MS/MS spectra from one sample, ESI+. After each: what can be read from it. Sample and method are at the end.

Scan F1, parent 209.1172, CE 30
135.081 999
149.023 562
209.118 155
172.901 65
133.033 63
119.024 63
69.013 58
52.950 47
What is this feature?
The ion is C12H17O3+. May be an in-source fragment. Estimated probability 0.91. It comes off at 0.0 min.
Assigned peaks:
209.118 = C12H17O3+ (precursor)
135.081 = C9H11O+ (C3H6O2 lost)

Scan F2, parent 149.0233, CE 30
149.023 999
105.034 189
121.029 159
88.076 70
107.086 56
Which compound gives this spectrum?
The ion is C8H5O3+. Estimated probability 0.99. It comes off at 0.0 min.
Assigned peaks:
149.023 = C8H5O3+ (precursor)
121.029 = C7H5O2+ (CO lost)
105.034 = C7H5O+ (CO2 lost)

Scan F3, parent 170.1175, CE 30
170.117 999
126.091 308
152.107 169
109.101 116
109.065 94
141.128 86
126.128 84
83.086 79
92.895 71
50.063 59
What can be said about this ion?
The ion is C9H16NO2+. Estimated probability 0.99. It comes off at 0.1 min.
Assigned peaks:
170.117 = C9H16NO2+ (precursor)
152.107 = C9H14NO+ (H2O lost)
126.128 = C8H16N+ (CO2 lost)
126.091 = C7H12NO+ (C2H4O lost)
109.101 = C8H13+ (CH3NO2 lost)
109.065 = C7H9O+ (C2H7NO lost)
83.086 = C6H11+ (C3H5NO2 lost)

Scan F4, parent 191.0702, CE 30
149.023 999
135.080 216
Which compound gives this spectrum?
The ion is C11H11O3+. Estimated probability 0.99. It comes off at 0.1 min.
Assigned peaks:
149.023 = C8H5O3+ (C3H6 lost)
135.080 = C9H11O+ (C2O2 lost)
Chance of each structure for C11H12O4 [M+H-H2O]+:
0.23 2-propoxycarbonylbenzoic acid, CCCOC(=O)c1ccccc1C(=O)O
0.77 not listed

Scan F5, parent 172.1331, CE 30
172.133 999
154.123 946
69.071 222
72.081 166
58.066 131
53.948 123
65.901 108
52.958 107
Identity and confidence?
The ion is C9H18NO2+. Estimated probability 0.99. It comes off at 0.1 min.
Assigned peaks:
172.133 = C9H18NO2+ (precursor)
154.123 = C9H16NO+ (H2O lost)
72.081 = C4H10N+
69.071 = C5H9+
58.066 = C3H8N+

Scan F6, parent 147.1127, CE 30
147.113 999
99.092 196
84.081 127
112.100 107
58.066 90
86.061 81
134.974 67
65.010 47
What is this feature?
The ion is C6H15N2O2+. Estimated probability 1.00. It comes off at 0.1 min.
Assigned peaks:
147.113 = C6H15N2O2+ (precursor)
99.092 = C5H11N2+ (CH4O2 lost)
86.061 = C4H8NO+ (C2H7NO lost)
84.081 = C5H10N+ (CH5NO2 lost)
58.066 = C3H8N+ (C3H7NO2 lost)

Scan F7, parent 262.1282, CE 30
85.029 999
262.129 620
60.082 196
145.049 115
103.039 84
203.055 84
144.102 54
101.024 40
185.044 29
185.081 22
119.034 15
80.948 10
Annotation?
C11H19NO6, seen as [M+H]+: CAR 4:1;O2. Belongs to acylcarnitine. It comes off at 0.2 min.
Assigned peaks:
262.129 = C11H20NO6+ (precursor)
203.055 = C8H11O6+ (C3H9N lost)
185.044 = C8H9O5+ (C3H11NO lost)
144.102 = C7H14NO2+
103.039 = C4H7O3+
101.024 = C4H5O3+
85.029 = C4H5O2+
60.082 = C3H10N+

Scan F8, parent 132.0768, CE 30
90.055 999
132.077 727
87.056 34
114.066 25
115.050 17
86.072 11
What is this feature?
The ion is C4H10N3O2+. Likely class: Carboxylic acids and derivatives. Estimated probability 1.00. It comes off at 0.2 min.
Assigned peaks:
132.077 = C4H10N3O2+ (precursor)
90.055 = C3H8NO2+ (CH2N2 lost)

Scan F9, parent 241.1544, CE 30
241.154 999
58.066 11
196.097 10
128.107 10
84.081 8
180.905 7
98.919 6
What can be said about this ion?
The ion is C12H21N2O3+. Likely class: Carboxylic acids and derivatives. Estimated probability 1.00. It comes off at 0.2 min.
Assigned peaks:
241.154 = C12H21N2O3+ (precursor)
196.097 = C10H14NO3+ (C2H7N lost)
128.107 = C7H14NO+
84.081 = C5H10N+
58.066 = C3H8N+
Chance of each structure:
0.30 N,N-dimethyl-prolyl-proline, C[N+]1(C)CCCC1C(=O)N1CCCC1C(=O)O as [M]+
0.03 CN(C)CCC=CC(=O)N1CCCC1C(=O)O as [M+H]+ (in silico)
0.67 not listed

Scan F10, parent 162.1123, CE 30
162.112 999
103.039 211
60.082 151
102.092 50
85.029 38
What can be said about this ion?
The ion is C7H16NO3+. Estimated probability 1.00. It comes off at 0.2 min.
Assigned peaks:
162.112 = C7H16NO3+ (precursor)
103.039 = C4H7O3+ (C3H9N lost)
102.092 = C5H12NO+ (C2H4O2 lost)
85.029 = C4H5O2+ (C3H11NO lost)
60.082 = C3H10N+

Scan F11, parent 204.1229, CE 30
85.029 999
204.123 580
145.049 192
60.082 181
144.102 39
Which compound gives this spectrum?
The ion is C9H18NO4+. Likely class: Carboxylic acids and derivatives. Estimated probability 1.00. It comes off at 0.2 min.
Assigned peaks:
204.123 = C9H18NO4+ (precursor)
145.049 = C6H9O4+ (C3H9N lost)
85.029 = C4H5O2+
60.082 = C3H10N+

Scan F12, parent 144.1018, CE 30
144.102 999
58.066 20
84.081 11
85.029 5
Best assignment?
The ion is C7H14NO2+. Estimated probability 0.99. It comes off at 0.2 min.
Assigned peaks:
144.102 = C7H14NO2+ (precursor)
85.029 = C4H5O2+ (C3H9N lost)
84.081 = C5H10N+ (C2H4O2 lost)
58.066 = C3H8N+ (C4H6O2 lost)

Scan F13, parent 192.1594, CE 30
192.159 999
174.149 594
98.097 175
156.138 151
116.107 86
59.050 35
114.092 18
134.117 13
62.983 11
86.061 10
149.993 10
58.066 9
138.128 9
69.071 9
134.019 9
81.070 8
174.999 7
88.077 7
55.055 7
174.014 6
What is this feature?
[M+H]+ of Triisopropanolamine (C9H21NO3); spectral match. OC(C)CN(CC(C)O)CC(C)O. It comes off at 0.3 min.
Assigned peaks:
192.159 = C9H22NO3+ (precursor)
174.149 = C9H20NO2+ (H2O lost)
156.138 = C9H18NO+ (2 H2O lost)
138.128 = C9H16N+ (3 H2O lost)
116.107 = C6H14NO+ (C3H8O2 lost)
114.092 = C6H12NO+ (C3H10O2 lost)
98.097 = C6H12N+ (C3H10O3 lost)
81.070 = C6H9+
59.050 = C3H7O+

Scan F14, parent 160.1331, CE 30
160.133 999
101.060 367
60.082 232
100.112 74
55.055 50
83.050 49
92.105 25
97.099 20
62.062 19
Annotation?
The ion is C8H18NO2+. Estimated probability 1.00. It comes off at 0.3 min.
Assigned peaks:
160.133 = C8H18NO2+ (precursor)
101.060 = C5H9O2+ (C3H9N lost)
100.112 = C6H14N+ (C2H4O2 lost)
83.050 = C5H7O+ (C3H11NO lost)
60.082 = C3H10N+
55.055 = C4H7+

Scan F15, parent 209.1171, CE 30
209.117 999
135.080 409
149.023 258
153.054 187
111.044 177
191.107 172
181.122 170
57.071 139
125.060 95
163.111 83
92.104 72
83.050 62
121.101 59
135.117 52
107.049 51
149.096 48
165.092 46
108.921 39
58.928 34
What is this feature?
The ion is C12H17O3+. Estimated probability 0.99. It comes off at 0.4 min.
Assigned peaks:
209.117 = C12H17O3+ (precursor)
191.107 = C12H15O2+ (H2O lost)
181.122 = C11H17O2+ (CO lost)
165.092 = C10H13O2+ (C2H4O lost)
163.111 = C11H15O+ (CH2O2 lost)
153.054 = C8H9O3+ (C4H8 lost)
149.096 = C10H13O+ (C2H4O2 lost)
135.117 = C10H15+ (C2H2O3 lost)
135.080 = C9H11O+ (C3H6O2 lost)
125.060 = C7H9O2+ (C5H8O lost)
121.101 = C9H13+ (C3H4O3 lost)
111.044 = C6H7O2+ (C6H10O lost)
107.049 = C7H7O+
83.050 = C5H7O+
57.071 = C4H9+

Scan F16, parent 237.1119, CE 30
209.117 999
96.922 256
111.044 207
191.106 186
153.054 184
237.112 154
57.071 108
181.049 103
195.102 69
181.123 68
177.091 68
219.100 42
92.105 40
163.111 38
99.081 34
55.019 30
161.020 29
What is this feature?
The ion is C13H17O4+. Estimated probability 0.99. It comes off at 0.4 min.
Assigned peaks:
237.112 = C13H17O4+ (precursor)
209.117 = C12H17O3+ (CO lost)
195.102 = C11H15O3+ (C2H2O lost)
191.106 = C12H15O2+ (CH2O2 lost)
181.123 = C11H17O2+ (C2O2 lost)
181.049 = C9H9O4+ (C4H8 lost)
177.091 = C11H13O2+ (C2H4O2 lost)
111.044 = C6H7O2+
57.071 = C4H9+
Chance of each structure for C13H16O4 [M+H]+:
0.11 CC1(C)CC(=O)C2=C(C1)OC1OC(=O)CC21C
0.06 CC1(C)CC(=O)C2=C(C1)OC1(CCC(=O)O1)C2
0.83 not listed

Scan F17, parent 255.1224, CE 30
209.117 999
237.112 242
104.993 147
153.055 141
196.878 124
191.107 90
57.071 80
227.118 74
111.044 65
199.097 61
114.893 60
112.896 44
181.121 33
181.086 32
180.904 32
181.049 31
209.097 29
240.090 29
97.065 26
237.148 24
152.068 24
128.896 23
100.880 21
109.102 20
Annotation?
The ion is C13H19O5+. Another ion of the same compound would help confirm this. Estimated probability 0.96. It comes off at 0.4 min.
Assigned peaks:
209.117 = C12H17O3+ (CH2O2 lost)
199.097 = C10H15O4+ (C3H4O lost)
191.107 = C12H15O2+ (CH2O2 + H2O lost)
153.055 = C8H9O3+
111.044 = C6H7O2+
57.071 = C4H9+

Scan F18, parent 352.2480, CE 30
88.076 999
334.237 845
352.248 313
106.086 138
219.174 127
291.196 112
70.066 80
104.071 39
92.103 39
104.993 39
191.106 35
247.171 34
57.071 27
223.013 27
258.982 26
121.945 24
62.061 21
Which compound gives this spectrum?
Likely formula C20H33NO4 ([M+H]+, ion C20H34NO4+). Likely class: Benzene and substituted derivatives. Estimated probability 0.95. It comes off at 0.5 min.
Assigned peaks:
352.248 = C20H34NO4+ (precursor)
291.196 = C18H27O3+ (C2H7NO lost)
219.174 = C15H23O+
106.086 = C4H12NO2+
88.076 = C4H10NO+
70.066 = C4H8N+
Chance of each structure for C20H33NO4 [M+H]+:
0.13 CC(C)(C)c1cc(CC(=O)N(CCO)CCO)cc(C(C)(C)C)c1O (in silico)
0.87 not listed

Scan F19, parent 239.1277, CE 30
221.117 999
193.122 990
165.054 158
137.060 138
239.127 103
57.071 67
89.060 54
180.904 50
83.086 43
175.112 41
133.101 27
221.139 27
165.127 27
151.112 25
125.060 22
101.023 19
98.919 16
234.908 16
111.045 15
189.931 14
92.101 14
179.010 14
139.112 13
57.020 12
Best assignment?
Likely formula C13H18O4 ([M+H]+, ion C13H19O4+). Estimated probability 0.98. It comes off at 0.5 min.
Assigned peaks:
239.127 = C13H19O4+ (precursor)
221.117 = C13H17O3+ (H2O lost)
193.122 = C12H17O2+ (CH2O2 lost)
175.112 = C12H15O+ (CH2O2 + H2O lost)
165.054 = C9H9O3+ (C4H10O lost)
137.060 = C8H9O2+
89.060 = C4H9O2+
83.086 = C6H11+
57.071 = C4H9+

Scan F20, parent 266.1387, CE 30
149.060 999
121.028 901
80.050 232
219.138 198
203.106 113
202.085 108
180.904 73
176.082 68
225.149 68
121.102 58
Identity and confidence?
The ion is C14H20NO4+. Estimated probability 0.99. It comes off at 0.6 min.
Assigned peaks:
149.060 = C9H9O2+
121.102 = C9H13+
121.028 = C7H5O2+
80.050 = C5H6N+

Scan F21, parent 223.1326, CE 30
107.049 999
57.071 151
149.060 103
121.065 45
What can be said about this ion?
Likely formula C13H18O3 ([M+H]+, ion C13H19O3+). Estimated probability 1.00. It comes off at 0.6 min.
Assigned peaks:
149.060 = C9H9O2+ (C4H10O lost)
121.065 = C8H9O+
107.049 = C7H7O+
57.071 = C4H9+
Chance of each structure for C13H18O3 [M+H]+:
0.19 2-methylpropyl 3-(4-hydroxyphenyl)propanoate, CC(C)COC(=O)CCc1ccc(O)cc1
0.81 not listed

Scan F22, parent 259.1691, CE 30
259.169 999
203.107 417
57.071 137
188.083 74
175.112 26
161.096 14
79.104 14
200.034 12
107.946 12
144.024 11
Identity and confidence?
The ion is C17H23O2+. Estimated probability 0.99. It comes off at 0.7 min.
Assigned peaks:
259.169 = C17H23O2+ (precursor)
203.107 = C13H15O2+ (C4H8 lost)
188.083 = C12H12O2+•
175.112 = C12H15O+ (C5H8O lost)
57.071 = C4H9+

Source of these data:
Organism: Homo sapiens
MS platform: Thermo Q Exactive Orbitrap
Material: cultured CD34+-derived reticulocytes
Extract: MeOH:MeCN:H2O (5:3:2)
Method: lipidomics, positive mode
Data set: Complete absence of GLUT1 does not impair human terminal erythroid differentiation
